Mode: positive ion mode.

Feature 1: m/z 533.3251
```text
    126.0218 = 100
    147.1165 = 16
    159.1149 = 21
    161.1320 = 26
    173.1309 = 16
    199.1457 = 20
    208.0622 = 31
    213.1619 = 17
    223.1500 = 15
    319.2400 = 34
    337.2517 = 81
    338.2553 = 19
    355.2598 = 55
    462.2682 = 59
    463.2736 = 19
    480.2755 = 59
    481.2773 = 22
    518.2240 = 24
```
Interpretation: Ion formula C26H49N2O7S+; adduct and structure open. Likely class: Steroids and steroid derivatives. RT = 4.3 min.
Annotated peaks: 480.2755 C26H42NO5S+ loss of 2 H2O + NH3 | 462.2682 C26H40NO4S+ loss of H9NO3 | 355.2598 C19H35N2O4+ | 319.2400 C16H35N2O2S+ | 208.0622 C13H8N2O+• | 161.1320 C12H17+ | 147.1165 C11H15+ | 126.0218 C2H8NO3S+

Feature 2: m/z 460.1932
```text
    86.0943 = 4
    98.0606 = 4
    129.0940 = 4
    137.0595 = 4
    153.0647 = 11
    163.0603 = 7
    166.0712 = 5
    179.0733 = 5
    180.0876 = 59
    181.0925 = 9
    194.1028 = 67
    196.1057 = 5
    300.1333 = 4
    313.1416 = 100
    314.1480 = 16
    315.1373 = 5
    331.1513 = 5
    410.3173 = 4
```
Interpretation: Best structure, with high confidence: 5-methyltetrahydrofolic acid, CN1c2c(nc(N)[nH]c2=O)NCC1CNc1ccc(C(=O)NC(CCC(=O)O)C(=O)O)cc1 (C20H25N7O6, [M+H]+). Likely class: Pteridines and derivatives. RT = 2.5 min.
Possible structures for C20H25N7O6 [M+H]+ (probability): 5-methyltetrahydrofolic acid, CN1c2c(nc(N)[nH]c2=O)NCC1CNc1ccc(C(=O)NC(CCC(=O)O)C(=O)O)cc1, p=91% | something else, p=9%
Annotated peaks: 331.1513 C15H19N6O3+ | 314.1480 C15H18N6O2+• | 313.1416 C17H19N3O3+• | 300.1333 C16H18N3O3+ | 180.0876 C7H10N5O+ (piece *C1CNc2nc(N)[nH]c(=O)c2N1C) | 98.0606 C5H8NO+

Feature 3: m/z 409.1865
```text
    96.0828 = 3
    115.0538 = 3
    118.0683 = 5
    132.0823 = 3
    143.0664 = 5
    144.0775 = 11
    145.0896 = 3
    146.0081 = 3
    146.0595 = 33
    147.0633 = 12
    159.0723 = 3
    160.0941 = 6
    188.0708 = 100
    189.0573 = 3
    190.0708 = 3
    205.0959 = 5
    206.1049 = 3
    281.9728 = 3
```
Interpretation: Ion formula C22H25N4O4+; adduct and structure open. Likely class: Indoles and derivatives. RT = 2.3 min.
Possible structures for C11H12N2O2 [2M+H]+ (probability): Tryptophan, NC(Cc1c[nH]c2ccccc12)C(=O)O, p=30% | something else, p=70%
Annotated peaks: 205.0959 C11H13N2O2+ | 188.0708 C11H10NO2+ | 146.0595 C9H8NO+

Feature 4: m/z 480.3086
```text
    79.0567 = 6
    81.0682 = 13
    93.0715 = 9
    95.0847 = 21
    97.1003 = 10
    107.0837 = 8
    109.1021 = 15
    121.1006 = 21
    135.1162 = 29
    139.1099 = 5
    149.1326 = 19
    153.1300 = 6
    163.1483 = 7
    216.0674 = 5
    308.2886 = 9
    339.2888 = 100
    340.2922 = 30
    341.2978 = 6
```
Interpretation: Level 3: LPE 18:1 | C23H46NO7P | [M+H]+. RT = 6.6 min.
Annotated peaks: 339.2888 C21H39O3+ | 163.1483 C12H19+ | 149.1326 C11H17+ | 135.1162 C10H15+ | 121.1006 C9H13+ | 97.1003 C7H13+ | 95.0847 C7H11+

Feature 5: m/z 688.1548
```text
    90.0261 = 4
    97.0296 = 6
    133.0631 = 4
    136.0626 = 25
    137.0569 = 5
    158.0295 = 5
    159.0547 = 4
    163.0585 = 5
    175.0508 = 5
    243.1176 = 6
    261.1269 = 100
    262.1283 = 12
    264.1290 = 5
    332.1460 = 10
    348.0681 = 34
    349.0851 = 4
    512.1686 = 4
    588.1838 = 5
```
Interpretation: Best structure, with high confidence: 3'-Dephosphocoenzyme A, CC(C)(COP(=O)(O)OP(=O)(O)OCC1OC(n2cnc3c(N)ncnc32)C(O)C1O)C(O)C(=O)NCCC(=O)NCCS (C21H35N7O13P2S, [M+H]+). Likely class: Purine nucleotides. RT = 2.5 min.
Possible structures for C21H35N7O13P2S [M+H]+ (probability): 3'-Dephosphocoenzyme A, CC(C)(COP(=O)(O)OP(=O)(O)OCC1OC(n2cnc3c(N)ncnc32)C(O)C1O)C(O)C(=O)NCCC(=O)NCCS, p=93% | something else, p=7%
Annotated peaks: 158.0295 C2H8NO7+

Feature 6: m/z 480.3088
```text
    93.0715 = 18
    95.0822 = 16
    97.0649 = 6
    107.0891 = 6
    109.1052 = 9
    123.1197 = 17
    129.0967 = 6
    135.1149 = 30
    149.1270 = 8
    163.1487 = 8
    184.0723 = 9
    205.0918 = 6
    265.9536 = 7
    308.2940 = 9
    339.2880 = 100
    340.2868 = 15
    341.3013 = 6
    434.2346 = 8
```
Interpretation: Ion formula C23H47NO7P+; adduct and structure open. Likely class: Glycerophospholipids. RT = 6.6 min.
Annotated peaks: 339.2880 C21H39O3+ | 308.2940 C20H38NO+ | 163.1487 C12H19+ | 97.0649 C6H9O+

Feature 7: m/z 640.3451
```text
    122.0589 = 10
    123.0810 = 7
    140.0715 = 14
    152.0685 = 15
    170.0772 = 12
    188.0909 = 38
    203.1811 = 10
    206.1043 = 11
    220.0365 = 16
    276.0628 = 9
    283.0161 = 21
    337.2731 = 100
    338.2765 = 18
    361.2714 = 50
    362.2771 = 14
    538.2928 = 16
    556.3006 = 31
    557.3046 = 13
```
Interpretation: Likely formula C29H54NO12P ([M+H]+, ion C29H55NO12P+). Likely class: Glycerophospholipids. RT = 6.2 min.
Possible structures for C29H54NO12P [M+H]+ (probability): CCCCCC=CCC=CCCCCCCCC(=O)OCC(O)COP(=O)(O)OCCNCC1(O)OCC(O)C(O)C1O, p=44% | CCCCCC=CCC=CCCCCCCCC(=O)OC(CO)COP(=O)(O)OCCNCC1(O)OCC(O)C(O)C1O, p=27% | Hexosyl LPE 18:2, CCCCCC=CCC=CCCCCCCCC(=O)OC(CO)COP(=O)(O)OCCNC1OC(CO)C(O)C(O)C1O, p=6% | something else, p=23%
Annotated peaks: 538.2928 C28H45NO7P+ | 337.2731 C21H37O3+ | 283.0161 C15H8O4P+ | 276.0628 C10H15NO6P+ | 220.0365 C7H11NO5P+ | 188.0909 C8H14NO4+ | 123.0810 C8H11O+ | 122.0589 C7H8NO+

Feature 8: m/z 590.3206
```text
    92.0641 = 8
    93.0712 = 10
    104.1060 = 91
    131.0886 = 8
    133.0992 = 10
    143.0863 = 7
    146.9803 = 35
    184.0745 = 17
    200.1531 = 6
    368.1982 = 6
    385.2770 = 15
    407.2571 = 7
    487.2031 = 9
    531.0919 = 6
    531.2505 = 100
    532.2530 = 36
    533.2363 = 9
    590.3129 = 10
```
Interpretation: Unassigned. RT = 6.4 min

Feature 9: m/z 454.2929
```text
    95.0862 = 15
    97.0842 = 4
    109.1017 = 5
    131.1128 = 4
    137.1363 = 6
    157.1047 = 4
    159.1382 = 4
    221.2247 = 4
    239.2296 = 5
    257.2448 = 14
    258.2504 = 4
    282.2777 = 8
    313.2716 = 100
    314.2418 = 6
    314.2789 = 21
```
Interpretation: LPE 16:0, C21H44NO7P, [M+H]+; lysophosphatidylethanolamine by its class-specific fragments. The spectrum gives chain length, not branching or attachment site. RT = 6.5 min.
Annotated peaks: 282.2777 C18H36NO+ | 109.1017 C8H13+ | 95.0862 C7H11+

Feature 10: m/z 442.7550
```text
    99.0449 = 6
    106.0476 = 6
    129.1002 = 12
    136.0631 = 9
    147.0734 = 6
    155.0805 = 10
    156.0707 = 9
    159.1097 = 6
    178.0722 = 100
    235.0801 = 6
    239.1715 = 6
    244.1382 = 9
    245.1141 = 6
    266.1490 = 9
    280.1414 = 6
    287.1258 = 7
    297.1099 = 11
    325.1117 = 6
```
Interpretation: Not annotated. RT = 2.9 min

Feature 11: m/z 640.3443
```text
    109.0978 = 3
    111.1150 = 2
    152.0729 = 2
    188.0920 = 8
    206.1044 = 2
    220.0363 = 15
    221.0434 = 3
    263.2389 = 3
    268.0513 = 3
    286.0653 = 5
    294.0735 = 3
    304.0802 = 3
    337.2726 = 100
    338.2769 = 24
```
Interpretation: Ion formula C29H55NO12P+; adduct and structure open. Likely class: Glycerophospholipids. RT = 6.1 min.
Annotated peaks: 337.2726 C21H37O3+ | 220.0363 C7H11NO5P+ | 188.0920 C8H14NO4+

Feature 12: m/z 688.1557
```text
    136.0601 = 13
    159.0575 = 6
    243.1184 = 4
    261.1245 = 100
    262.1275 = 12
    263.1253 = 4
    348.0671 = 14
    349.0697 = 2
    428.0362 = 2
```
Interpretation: Best structure, with high confidence: 3'-Dephosphocoenzyme A, CC(C)(COP(=O)(O)OP(=O)(O)OCC1OC(n2cnc3c(N)ncnc32)C(O)C1O)C(O)C(=O)NCCC(=O)NCCS (C21H35N7O13P2S, [M+H]+). Likely class: Purine nucleotides. RT = 2.4 min.
Possible structures for C21H35N7O13P2S [M+H]+ (probability): 3'-Dephosphocoenzyme A, CC(C)(COP(=O)(O)OP(=O)(O)OCC1OC(n2cnc3c(N)ncnc32)C(O)C1O)C(O)C(=O)NCCC(=O)NCCS, p=96% | something else, p=4%
Annotated peaks: 263.1253 C11H15N6O2+ | 136.0601 C4H10NO4+

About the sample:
Sample origin: Mus musculus
Instrument: maXis
Study design: Mouse liver extracts from antibiotic-treated mice that were gavaged with bile acids (glycocholic, taurocholic and amino acid-conjugated cholic acids). The study looks at bile acid conjugates in the liver.
This injection: material: liver; treatment: antibiotics and bile acid gavage
Study: Antibiotic Mice Liver data
Keywords: Antibiotics, Gavage, Bile acids
